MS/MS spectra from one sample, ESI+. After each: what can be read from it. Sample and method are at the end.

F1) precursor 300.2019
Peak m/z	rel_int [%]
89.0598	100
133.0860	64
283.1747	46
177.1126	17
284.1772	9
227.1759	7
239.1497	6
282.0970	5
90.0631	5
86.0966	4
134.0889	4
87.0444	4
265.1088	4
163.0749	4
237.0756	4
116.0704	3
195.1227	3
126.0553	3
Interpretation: C12H26O7, seen as [M+NH4]+; assigned to Hexaethylene glycol, OCCOCCOCCOCCOCCOCCO. Confidence 0.92. It comes off at 147 s.
Chance of each structure for C12H26O7 [M+NH4]+: Hexaethylene glycol, OCCOCCOCCOCCOCCOCCO: 92%; not listed: 8%

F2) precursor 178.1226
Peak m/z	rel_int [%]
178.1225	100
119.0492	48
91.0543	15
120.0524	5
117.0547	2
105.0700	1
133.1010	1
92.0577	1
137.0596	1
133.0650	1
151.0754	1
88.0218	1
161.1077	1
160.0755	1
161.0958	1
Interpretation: The ion is C11H16NO+. Confidence 1.00. It comes off at 125 s.

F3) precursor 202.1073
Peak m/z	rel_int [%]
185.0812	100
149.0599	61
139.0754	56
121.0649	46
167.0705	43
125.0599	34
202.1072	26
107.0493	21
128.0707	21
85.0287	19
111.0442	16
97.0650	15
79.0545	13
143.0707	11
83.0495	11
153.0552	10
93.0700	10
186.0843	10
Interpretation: The ion is C9H16NO4+. Confidence 0.97. It comes off at 125 s.

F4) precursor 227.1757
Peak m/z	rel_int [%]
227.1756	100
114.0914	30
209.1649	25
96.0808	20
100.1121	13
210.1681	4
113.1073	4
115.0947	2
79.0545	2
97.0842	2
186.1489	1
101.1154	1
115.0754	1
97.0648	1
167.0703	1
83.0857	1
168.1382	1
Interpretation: The ion is C12H23N2O2+. Confidence 0.99. It comes off at 144 s.

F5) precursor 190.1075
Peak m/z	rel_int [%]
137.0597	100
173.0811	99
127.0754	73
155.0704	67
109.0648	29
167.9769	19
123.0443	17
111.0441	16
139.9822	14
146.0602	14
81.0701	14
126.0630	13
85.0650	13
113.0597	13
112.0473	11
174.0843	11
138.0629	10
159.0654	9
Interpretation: The ion is C8H16NO4+. Confidence 1.00. It comes off at 147 s.

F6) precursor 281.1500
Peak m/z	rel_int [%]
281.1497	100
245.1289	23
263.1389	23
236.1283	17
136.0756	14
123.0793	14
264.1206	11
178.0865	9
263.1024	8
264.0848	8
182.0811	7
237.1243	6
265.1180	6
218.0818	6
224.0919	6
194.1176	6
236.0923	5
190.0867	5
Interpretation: Tentative composition C14H21N2O4+. Confidence 0.57. It comes off at 122 s.

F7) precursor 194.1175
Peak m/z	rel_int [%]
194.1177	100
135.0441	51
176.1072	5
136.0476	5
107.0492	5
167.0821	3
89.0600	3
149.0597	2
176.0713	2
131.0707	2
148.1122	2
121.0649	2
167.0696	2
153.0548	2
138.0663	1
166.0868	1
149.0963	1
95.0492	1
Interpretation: The ion is C11H16NO2+. Confidence 0.99. It comes off at 126 s.

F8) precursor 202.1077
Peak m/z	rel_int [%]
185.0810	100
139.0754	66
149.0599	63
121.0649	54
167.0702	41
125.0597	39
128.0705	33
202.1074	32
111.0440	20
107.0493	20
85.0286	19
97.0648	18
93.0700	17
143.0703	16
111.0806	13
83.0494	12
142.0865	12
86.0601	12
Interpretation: The ion is C9H16NO4+. Confidence 0.97. It comes off at 132 s.

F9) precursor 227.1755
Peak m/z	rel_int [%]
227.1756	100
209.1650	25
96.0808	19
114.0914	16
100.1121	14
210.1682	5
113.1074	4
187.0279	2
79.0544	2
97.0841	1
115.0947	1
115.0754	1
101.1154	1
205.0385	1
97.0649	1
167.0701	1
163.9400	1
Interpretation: The ion is C12H23N2O2+. Confidence 0.99. It comes off at 132 s.

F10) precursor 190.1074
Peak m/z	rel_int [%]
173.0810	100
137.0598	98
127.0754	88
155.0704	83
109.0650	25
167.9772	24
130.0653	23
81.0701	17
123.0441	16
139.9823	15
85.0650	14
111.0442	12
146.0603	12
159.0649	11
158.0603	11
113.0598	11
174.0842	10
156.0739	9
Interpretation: Likely formula C8H12O4 ([M+NH4]+, ion C8H16NO4+). Confidence 0.93. It comes off at 142 s.

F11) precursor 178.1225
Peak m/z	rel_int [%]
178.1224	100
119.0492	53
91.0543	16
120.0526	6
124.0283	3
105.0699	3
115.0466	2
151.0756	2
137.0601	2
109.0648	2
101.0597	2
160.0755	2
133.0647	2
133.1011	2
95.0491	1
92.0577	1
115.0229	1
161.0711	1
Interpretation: The ion is C11H16NO+. Confidence 1.00. It comes off at 143 s.

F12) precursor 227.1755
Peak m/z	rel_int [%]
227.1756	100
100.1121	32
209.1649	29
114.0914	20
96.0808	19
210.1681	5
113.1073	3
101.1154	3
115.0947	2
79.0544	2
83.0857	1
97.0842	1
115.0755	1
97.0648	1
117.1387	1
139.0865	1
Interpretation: The ion is C12H23N2O2+. Confidence 0.99. It comes off at 150 s.

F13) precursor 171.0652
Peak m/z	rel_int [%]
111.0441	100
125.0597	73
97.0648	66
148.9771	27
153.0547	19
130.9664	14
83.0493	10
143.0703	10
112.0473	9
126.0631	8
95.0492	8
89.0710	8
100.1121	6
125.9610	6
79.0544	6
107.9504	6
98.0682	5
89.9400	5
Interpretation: Likely formula C8H10O4 ([M+H]+, ion C8H11O4+). Confidence 0.93. It comes off at 151 s.
Chance of each structure for C8H10O4 [M+H]+: Penicillic acid, C=C(C)C(=O)C(=CC(=O)O)OC: 15%; 5-hydroxy-4-methoxy-5-prop-1-en-2-ylfuran-2-one, C=C(C)C1(O)OC(=O)C=C1OC: 6%; not listed: 79%

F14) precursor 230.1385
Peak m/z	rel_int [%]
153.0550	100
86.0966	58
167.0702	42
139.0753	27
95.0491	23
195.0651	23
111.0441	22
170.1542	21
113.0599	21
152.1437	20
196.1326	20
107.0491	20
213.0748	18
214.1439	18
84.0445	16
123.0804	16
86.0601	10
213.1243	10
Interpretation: The ion is C11H20NO4+. Confidence 0.99. It comes off at 115 s.

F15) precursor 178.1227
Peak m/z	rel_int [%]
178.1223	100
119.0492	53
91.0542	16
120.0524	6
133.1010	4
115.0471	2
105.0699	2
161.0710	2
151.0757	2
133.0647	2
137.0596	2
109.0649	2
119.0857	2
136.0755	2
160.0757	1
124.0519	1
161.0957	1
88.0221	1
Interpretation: The ion is C11H16NO+. Possibly formed in the source. Confidence 1.00. It comes off at 149 s.

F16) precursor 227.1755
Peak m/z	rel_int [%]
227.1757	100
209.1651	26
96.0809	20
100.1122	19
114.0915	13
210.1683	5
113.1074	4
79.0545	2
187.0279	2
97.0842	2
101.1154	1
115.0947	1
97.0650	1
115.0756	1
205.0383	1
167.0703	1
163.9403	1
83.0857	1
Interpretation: The ion is C12H23N2O2+. Confidence 0.99. It comes off at 126 s.

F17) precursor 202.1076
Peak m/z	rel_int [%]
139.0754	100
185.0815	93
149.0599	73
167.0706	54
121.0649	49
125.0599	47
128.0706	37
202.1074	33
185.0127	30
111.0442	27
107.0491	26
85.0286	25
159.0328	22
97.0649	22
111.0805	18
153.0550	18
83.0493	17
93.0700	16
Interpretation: The ion is C9H16NO4+. Confidence 0.99. It comes off at 140 s.

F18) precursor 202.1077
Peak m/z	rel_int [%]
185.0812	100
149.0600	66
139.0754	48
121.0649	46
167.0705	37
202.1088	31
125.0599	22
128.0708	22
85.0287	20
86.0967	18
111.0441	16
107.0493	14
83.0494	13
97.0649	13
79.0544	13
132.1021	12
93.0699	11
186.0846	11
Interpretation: The ion is C9H16NO4+. Confidence 0.97. It comes off at 119 s.

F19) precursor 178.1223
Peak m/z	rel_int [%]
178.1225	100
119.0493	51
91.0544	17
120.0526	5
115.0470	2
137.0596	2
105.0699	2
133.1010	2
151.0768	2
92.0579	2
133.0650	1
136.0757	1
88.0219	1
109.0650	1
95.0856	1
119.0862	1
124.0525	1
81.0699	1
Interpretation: The ion is C11H16NO+. Confidence 1.00. It comes off at 137 s.

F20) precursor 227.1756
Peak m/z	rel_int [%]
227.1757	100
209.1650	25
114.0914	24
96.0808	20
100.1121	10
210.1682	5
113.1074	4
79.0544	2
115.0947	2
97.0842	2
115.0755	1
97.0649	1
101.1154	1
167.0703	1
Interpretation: The ion is C12H23N2O2+. Confidence 0.99. It comes off at 138 s.

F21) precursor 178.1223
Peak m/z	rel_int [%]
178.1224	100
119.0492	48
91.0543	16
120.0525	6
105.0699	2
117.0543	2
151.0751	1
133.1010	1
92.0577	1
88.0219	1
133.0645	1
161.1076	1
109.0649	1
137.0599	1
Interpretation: The ion is C11H16NO+. Confidence 1.00. It comes off at 116 s.

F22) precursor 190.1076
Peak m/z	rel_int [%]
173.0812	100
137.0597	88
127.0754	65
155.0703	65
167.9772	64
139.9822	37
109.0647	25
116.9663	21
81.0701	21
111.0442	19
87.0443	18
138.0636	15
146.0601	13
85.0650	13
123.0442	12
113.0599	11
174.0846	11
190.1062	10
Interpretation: Likely formula C8H12O4 ([M+NH4]+, ion C8H16NO4+). Confidence 0.92. It comes off at 117 s.

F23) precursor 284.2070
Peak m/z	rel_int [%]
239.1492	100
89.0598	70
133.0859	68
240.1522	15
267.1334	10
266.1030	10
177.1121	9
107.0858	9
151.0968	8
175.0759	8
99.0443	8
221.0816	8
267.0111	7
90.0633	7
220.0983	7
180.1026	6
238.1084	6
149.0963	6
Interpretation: Likely formula C12H26O6 ([M+NH4]+, ion C12H30NO6+). Confidence 0.90. It comes off at 135 s.

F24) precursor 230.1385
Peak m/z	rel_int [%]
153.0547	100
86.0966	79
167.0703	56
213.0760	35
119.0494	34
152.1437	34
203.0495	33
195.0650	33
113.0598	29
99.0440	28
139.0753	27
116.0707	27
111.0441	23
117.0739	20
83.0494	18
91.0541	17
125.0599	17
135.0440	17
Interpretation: The ion is C11H20NO4+. Confidence 0.99. It comes off at 146 s.

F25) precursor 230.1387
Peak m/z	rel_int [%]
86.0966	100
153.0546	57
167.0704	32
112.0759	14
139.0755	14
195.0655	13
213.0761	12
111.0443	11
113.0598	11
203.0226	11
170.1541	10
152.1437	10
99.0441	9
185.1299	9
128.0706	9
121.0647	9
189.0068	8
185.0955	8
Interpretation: The ion is C11H20NO4+. Confidence 0.99. It comes off at 122 s.

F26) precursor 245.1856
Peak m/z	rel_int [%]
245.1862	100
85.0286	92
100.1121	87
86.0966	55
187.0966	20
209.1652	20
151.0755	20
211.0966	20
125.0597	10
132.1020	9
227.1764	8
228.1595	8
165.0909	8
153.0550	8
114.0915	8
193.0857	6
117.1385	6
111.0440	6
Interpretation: Likely formula C12H24N2O3 ([M+H]+, ion C12H25N2O3+). Confidence 0.94. It comes off at 131 s.

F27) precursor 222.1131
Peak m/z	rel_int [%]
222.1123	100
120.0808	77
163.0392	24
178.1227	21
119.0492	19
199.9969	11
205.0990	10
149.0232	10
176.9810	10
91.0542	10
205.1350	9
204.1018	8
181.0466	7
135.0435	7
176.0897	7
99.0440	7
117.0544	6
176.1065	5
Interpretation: Likely formula C12H15NO3 ([M+H]+, ion C12H16NO3+). Confidence 0.77. It comes off at 117 s.

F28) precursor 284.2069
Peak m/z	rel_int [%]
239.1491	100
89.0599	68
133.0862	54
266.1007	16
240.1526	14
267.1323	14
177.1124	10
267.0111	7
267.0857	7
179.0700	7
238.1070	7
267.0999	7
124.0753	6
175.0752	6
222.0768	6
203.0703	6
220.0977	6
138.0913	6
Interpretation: Likely formula C12H26O6 ([M+NH4]+, ion C12H30NO6+). Confidence 0.91. It comes off at 126 s.

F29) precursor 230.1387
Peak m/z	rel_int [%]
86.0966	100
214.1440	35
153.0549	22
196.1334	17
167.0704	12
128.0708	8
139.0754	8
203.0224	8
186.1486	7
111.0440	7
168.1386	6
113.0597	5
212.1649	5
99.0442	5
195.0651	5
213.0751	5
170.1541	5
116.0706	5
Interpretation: The ion is C11H20NO4+. Confidence 0.99. It comes off at 140 s.

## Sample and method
Source given for the study: environmental samples
Instrument: Q Exactive
Preparation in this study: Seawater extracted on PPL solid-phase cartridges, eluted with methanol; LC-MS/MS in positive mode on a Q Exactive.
Method: positive mode
Extract: PPL solid-phase extraction
Material: seawater dissolved organic matter
Study: Marine DOM Hawaii K-Bay Survey
